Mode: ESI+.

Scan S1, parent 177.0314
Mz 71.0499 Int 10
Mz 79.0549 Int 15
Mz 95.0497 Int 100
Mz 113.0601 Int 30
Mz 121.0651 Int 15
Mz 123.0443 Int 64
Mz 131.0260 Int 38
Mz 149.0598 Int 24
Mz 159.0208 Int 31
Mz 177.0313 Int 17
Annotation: Peaks explained: 159.0208 C7H8ClO2+, 131.0260 C6H8ClO+, 123.0443 C7H7O2+, 113.0601 C6H9O2+, 95.0497 C6H7O+, 79.0549 C6H7+. Ion C7H10ClO3+, likely [M+H]+ of C7H9ClO3; structure open. Retention 295 s.
Ranked candidates for C7H9ClO3 [M+H]+: 0.26 6-chloro-4,5-dihydroxy-2-methylcyclohex-2-en-1-one, CC1=CC(O)C(O)C(Cl)C1=O; 0.03 Terrestrol K, CC1C(=O)C(Cl)=CC(O)C1O; 0.03 CC1=CC(=O)C(Cl)C(O)C1O (in silico); 0.03 CC1=CC(=O)C(O)C(O)C1Cl (in silico); 0.65 none of these

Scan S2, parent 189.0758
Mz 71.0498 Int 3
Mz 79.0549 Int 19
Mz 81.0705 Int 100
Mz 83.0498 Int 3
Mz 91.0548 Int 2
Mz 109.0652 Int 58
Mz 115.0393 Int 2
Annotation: Peaks explained: 109.0652 C7H9O+, 81.0705 C6H9+, 79.0549 C6H7+. Ion C8H13O5+, likely [M+H]+ of C8H12O5; structure open. Retention 297 s.
Ranked candidates for C8H12O5 [M+H]+: 0.10 CC1OC2COC(=O)OC2C1(C)O; 0.05 O=C(O)OC1COC2OCCCC12; 0.04 CC1OC(O)CC2(C)OC(=O)OC12; 0.81 none of these

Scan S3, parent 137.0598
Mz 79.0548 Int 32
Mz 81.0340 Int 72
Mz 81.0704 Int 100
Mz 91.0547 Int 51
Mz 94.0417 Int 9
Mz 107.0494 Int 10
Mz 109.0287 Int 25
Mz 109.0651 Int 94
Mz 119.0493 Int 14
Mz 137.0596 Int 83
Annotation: Peaks explained: 109.0651 C7H9O+, 109.0287 C6H5O2+, 91.0547 C7H7+, 81.0704 C6H9+, 81.0340 C5H5O+, 79.0548 C6H7+. Composition C8H9O2+; not identified further. Retention 305 s.

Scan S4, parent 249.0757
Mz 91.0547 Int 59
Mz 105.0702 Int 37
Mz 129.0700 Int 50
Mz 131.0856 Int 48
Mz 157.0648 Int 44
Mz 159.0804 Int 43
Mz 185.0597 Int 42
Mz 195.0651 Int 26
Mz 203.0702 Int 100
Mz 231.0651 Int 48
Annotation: Peaks explained: 203.0702 C12H11O3+, 91.0547 C7H7+. Composition C13H13O5+; not identified further. Retention 308 s.

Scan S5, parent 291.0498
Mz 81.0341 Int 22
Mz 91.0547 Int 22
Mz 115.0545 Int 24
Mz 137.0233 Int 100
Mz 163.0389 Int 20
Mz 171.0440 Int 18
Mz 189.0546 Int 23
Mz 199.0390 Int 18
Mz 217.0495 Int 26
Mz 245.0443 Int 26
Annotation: Peaks explained: 217.0495 C12H9O4+, 137.0233 C7H5O3+. Ion C14H11O7+, likely [M+H]+ of C14H10O7; structure open. Retention 313 s.

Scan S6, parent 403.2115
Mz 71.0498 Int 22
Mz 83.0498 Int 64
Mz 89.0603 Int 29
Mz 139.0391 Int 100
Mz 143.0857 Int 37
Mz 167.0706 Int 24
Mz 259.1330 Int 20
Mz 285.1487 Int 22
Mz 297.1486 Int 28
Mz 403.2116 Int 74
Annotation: Fragments: 143.0857 C11H11+, 139.0391 C7H7O3+, 83.0498 C5H7O+. Neutral formula C23H30O6 ([M+H]+); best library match Citreoviridin, SMILES COc1cc(=O)oc(C=CC=CC=CC(C)=CC2(C)OC(C)C(C)(O)C2O)c1C. Ambiguous: Citreoviridin 1b (COc1cc(C=CC=CC=CC(C)=CC2(C)OC(C)C(C)(O)C2O)oc(=O)c1C) fits too. (Pyrans). Retention 315 s.

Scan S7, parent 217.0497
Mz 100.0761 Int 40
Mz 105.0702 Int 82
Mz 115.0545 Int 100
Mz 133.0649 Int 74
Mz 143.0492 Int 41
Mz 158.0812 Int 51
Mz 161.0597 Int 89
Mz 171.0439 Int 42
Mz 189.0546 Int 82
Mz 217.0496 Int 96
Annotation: Main product ions: 161.0597 C10H9O2+, 115.0545 C9H7+. Composition C12H9O4+; not identified further. Retention 317 s.

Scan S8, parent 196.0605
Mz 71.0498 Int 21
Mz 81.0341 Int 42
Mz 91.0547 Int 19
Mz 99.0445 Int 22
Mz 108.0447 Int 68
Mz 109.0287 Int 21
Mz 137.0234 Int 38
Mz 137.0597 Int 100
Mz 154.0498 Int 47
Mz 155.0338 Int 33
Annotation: Main product ions: 137.0597 C8H9O2+, 108.0447 C6H6NO+. Composition C9H10NO4+; not identified further. Retention 319 s.

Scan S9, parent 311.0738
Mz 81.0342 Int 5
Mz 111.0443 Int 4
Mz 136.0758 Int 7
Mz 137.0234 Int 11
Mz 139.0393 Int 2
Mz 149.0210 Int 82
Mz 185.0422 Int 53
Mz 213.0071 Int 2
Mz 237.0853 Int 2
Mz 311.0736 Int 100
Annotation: Ion C12H16NaO8+, likely [M+Na]+ of C12H16O8; structure open. Retention 320 s.
Ranked candidates for C12H16O8 [M+Na]+: 0.10 Glucosylisomaltol, CC(=O)c1occc1OC1OC(CO)C(O)C(O)C1O; 0.09 Cc1occc(=O)c1OC1OC(CO)C(O)C(O)C1O; 0.81 none of these

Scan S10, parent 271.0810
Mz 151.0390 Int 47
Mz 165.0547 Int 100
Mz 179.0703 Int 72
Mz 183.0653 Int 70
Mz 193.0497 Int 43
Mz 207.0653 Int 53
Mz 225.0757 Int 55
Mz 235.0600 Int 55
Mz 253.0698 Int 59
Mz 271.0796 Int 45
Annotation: Peaks explained: 225.0757 C11H13O5+, 183.0653 C9H11O4+, 179.0703 C10H11O3+, 165.0547 C9H9O3+. Ion C12H15O7+, likely [M+H]+ of C12H14O7; structure open. Retention 321 s.

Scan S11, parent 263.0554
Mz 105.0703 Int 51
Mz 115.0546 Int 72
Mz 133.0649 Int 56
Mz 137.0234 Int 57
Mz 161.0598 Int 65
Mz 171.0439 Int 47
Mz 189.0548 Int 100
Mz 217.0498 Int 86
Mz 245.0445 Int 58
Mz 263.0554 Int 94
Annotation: Main product ions: 217.0498 C12H9O4+, 189.0548 C11H9O3+. Composition C13H11O6+; not identified further. Retention 323 s.

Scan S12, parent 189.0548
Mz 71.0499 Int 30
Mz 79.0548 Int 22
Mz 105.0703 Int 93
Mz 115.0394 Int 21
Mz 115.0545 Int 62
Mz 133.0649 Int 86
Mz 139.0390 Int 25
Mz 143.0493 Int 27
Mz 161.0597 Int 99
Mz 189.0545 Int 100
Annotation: Fragment formulas: 161.0597 C10H9O2+, 105.0703 C8H9+. Composition C11H9O3+; not identified further. Possibly an in-source product of S11. Retention 323 s.

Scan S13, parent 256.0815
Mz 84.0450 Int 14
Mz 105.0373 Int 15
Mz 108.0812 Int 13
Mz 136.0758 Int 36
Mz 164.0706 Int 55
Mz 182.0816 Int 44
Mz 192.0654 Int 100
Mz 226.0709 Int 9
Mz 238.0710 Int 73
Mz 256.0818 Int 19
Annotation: Peaks explained: 238.0710 C11H12NO5+, 192.0654 C10H10NO3+, 182.0816 C9H12NO3+, 164.0706 C9H10NO2+. Composition C11H14NO6+; not identified further. Class: Carboxylic acids and derivatives. Retention 326 s.

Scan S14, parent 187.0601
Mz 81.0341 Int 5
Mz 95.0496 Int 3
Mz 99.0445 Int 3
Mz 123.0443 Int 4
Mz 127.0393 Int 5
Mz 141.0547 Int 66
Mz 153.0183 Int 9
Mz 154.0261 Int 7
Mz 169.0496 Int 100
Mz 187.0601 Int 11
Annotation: Fragments: 169.0496 C8H9O4+, 153.0183 C7H5O4+, 141.0547 C7H9O3+. Ion C8H11O5+, likely [M+H]+ of C8H10O5; structure open. Retention 329 s.

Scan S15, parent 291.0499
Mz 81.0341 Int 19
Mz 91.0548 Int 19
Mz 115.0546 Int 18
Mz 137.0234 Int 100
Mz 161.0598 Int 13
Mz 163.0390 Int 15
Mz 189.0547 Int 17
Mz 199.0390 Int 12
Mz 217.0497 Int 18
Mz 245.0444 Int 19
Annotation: Assigned ions: 245.0444 C13H9O5+, 137.0234 C7H5O3+, 81.0341 C5H5O+. Ion C14H11O7+, likely [M+H]+ of C14H10O7; structure open. Retention 337 s.

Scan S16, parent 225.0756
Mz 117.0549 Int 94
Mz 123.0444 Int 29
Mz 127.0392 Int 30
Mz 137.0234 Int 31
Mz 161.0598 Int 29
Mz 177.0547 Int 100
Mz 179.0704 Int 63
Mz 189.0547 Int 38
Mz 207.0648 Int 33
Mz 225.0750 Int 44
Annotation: Main product ions: 207.0648 C11H11O4+, 189.0547 C11H9O3+, 179.0704 C10H11O3+, 177.0547 C10H9O3+, 137.0234 C7H5O3+, 117.0549 C5H9O3+. Ion C11H13O5+; neutral C11H12O5, RDBE 6; structure open. Retention 352 s.

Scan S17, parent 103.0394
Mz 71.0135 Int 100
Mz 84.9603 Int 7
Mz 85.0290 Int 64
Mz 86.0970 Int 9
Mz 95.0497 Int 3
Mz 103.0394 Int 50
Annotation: Peaks explained: 85.0290 C4H5O2+, 71.0135 C3H3O2+. Ion C4H7O3+, likely [M+H]+ of C4H6O3; structure open. Retention 355 s.
Ranked candidates for C4H6O3 [M+H]+: 0.10 Methyl 3-oxopropanoate, COC(=O)CC=O; 0.03 Acetoacetic acid, CC(=O)CC(=O)O; 0.87 none of these

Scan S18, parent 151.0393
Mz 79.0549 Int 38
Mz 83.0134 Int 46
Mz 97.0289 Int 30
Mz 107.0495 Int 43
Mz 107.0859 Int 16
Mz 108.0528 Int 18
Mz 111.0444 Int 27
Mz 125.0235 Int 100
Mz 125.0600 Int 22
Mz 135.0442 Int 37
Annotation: Assigned ions: 125.0235 C6H5O3+, 83.0134 C4H3O2+. Composition C8H7O3+; not identified further. Retention 356 s.

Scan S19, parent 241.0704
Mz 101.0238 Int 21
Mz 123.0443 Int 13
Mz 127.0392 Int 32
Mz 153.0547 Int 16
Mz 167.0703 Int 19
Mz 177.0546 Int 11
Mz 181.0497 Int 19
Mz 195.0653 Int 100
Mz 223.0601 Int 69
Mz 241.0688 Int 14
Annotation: Fragment formulas: 223.0601 C11H11O5+, 195.0653 C10H11O4+, 181.0497 C9H9O4+, 167.0703 C9H11O3+, 127.0392 C6H7O3+, 101.0238 C4H5O3+. C11H13O6+ fits the precursor and fragments; [M+H]+ of C11H12O6. Structure not assigned. Retention 357 s.

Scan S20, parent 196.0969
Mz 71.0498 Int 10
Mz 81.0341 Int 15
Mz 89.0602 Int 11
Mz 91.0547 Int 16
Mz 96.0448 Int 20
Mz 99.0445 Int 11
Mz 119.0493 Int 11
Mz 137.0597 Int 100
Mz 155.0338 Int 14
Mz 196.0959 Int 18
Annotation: Assigned ions: 137.0597 C8H9O2+, 96.0448 C5H6NO+. N-Acetyldopamine, C10H13NO3, [M+H]+, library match (level 2). SMILES CC(=O)NCCc1ccc(O)c(O)c1. Compound class: Benzenoids / Phenols. Retention 358 s.

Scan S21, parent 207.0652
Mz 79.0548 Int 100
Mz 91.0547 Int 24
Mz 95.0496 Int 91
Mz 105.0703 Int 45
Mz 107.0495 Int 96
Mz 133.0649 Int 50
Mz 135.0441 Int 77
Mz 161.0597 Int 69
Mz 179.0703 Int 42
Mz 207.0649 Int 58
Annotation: Fragments: 135.0441 C8H7O2+, 107.0495 C7H7O+, 95.0496 C6H7O+, 79.0548 C6H7+. Composition C11H11O4+; not identified further. Retention 361 s.

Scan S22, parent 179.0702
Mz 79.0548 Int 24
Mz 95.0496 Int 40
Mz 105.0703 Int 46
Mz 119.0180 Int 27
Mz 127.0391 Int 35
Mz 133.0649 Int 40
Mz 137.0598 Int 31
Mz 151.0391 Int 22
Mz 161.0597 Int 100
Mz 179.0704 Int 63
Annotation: Assigned ions: 161.0597 C10H9O2+, 133.0649 C9H9O+, 105.0703 C8H9+. Composition C10H11O3+; not identified further. Possibly an in-source product of S21. Retention 363 s.

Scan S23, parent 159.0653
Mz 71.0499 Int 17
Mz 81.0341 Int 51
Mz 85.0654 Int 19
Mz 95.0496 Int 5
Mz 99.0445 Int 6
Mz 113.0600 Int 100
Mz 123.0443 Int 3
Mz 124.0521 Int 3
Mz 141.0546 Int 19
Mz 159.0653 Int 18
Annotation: Fragments: 141.0546 C7H9O3+, 113.0600 C6H9O2+, 99.0445 C5H7O2+, 85.0654 C5H9O+, 81.0341 C5H5O+, 71.0499 C4H7O+. Ion C7H11O4+, likely [M+H]+ of C7H10O4; structure open. Retention 367 s.
Ranked candidates for C7H10O4 [M+H]+: 0.22 3-hydroxy-4-methoxy-2-methyl-2,3-dihydropyran-6-one, COC1=CC(=O)OC(C)C1O; 0.05 COC1=CC(=O)C(O)CC1O (in silico); 0.73 none of these

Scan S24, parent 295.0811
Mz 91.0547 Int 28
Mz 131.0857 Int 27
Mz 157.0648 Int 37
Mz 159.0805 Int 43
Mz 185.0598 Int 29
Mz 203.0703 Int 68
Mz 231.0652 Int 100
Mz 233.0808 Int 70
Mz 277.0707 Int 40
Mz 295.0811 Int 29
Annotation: Assigned ions: 233.0808 C13H13O4+, 231.0652 C13H11O4+, 203.0703 C12H11O3+. Composition C14H15O7+; not identified further. Retention 371 s.

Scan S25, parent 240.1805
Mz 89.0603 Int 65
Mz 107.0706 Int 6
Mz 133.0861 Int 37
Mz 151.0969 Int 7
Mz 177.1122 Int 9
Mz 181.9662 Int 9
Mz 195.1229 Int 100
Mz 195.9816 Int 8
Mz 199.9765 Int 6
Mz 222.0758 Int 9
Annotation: Main product ions: 195.1229 C8H19O5+, 177.1122 C8H17O4+, 151.0969 C6H15O4+, 107.0706 C4H11O3+, 89.0603 C4H9O2+. Ion C10H26NO5+, likely [M+NH4]+ of C10H22O5; structure open. Class: Organooxygen compounds. Retention 374 s.
Ranked candidates for C10H22O5 [M+NH4]+: 0.43 3,6,9,12-Tetraoxatetradecan-1-ol, CCOCCOCCOCCOCCO; 0.57 none of these

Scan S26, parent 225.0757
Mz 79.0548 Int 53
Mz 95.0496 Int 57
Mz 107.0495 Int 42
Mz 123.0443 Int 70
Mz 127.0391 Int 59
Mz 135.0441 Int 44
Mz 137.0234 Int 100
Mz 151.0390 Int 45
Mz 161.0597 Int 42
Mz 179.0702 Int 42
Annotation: Fragment formulas: 151.0390 C8H7O3+, 137.0234 C7H5O3+, 127.0391 C6H7O3+, 123.0443 C7H7O2+, 95.0496 C6H7O+, 79.0548 C6H7+. Composition C11H13O5+; not identified further. Retention 376 s.

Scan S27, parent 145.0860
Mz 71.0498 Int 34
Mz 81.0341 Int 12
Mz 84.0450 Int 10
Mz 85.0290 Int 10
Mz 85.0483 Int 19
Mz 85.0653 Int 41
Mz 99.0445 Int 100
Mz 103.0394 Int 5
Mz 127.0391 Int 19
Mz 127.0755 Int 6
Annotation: Assigned ions: 99.0445 C5H7O2+, 85.0653 C5H9O+, 81.0341 C5H5O+, 71.0498 C4H7O+. Ion C7H13O3+, likely [M+H]+ of C7H12O3; structure open. Retention 376 s.
Ranked candidates for C7H12O3 [M+H]+: 0.26 Ethyl levulinate, CCOC(=O)CCC(C)=O; 0.74 none of these

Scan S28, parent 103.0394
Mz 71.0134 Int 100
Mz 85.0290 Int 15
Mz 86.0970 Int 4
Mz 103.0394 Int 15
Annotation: Fragment formulas: 85.0290 C4H5O2+, 71.0134 C3H3O2+. Ion C4H7O3+, likely [M+H]+ of C4H6O3; structure open. Retention 379 s.
Ranked candidates for C4H6O3 [M+H]+: 0.10 Methyl 3-oxopropanoate, COC(=O)CC=O; 0.03 Acetoacetic acid, CC(=O)CC(=O)O; 0.87 none of these

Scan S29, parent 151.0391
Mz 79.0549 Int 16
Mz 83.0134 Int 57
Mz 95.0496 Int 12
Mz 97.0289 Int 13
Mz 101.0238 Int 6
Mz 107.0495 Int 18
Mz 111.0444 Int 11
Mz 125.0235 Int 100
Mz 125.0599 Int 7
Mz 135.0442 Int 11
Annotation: Fragments: 125.0235 C6H5O3+, 107.0495 C7H7O+, 83.0134 C4H3O2+, 79.0549 C6H7+. Composition C8H7O3+; not identified further. Retention 380 s.

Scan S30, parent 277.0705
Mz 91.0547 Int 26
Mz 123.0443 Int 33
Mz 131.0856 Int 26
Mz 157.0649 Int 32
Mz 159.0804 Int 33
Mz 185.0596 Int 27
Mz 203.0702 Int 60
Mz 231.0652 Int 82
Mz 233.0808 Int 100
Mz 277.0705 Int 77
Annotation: Main product ions: 233.0808 C13H13O4+, 231.0652 C13H11O4+, 203.0702 C12H11O3+, 159.0804 C11H11O+. Formula C14H12O6 ([M+H]+), rings plus double bonds: 9. No structure assigned. Retention 380 s.

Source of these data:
Study organism: Streptomyces
Acquired on: Q Exactive
Study design: Streptomyces species, including clavulanic acid producers, were grown on solid media and extracted with methanol (M) or PBS. Extracts were compared by untargeted LC-MS/MS to link metabolites to biosynthetic gene clusters. Runs include overexpression and knockout strains versus wild type, several media, environmental samples, media controls and blanks.
Genotype: wild type
Extract: methanol
Study: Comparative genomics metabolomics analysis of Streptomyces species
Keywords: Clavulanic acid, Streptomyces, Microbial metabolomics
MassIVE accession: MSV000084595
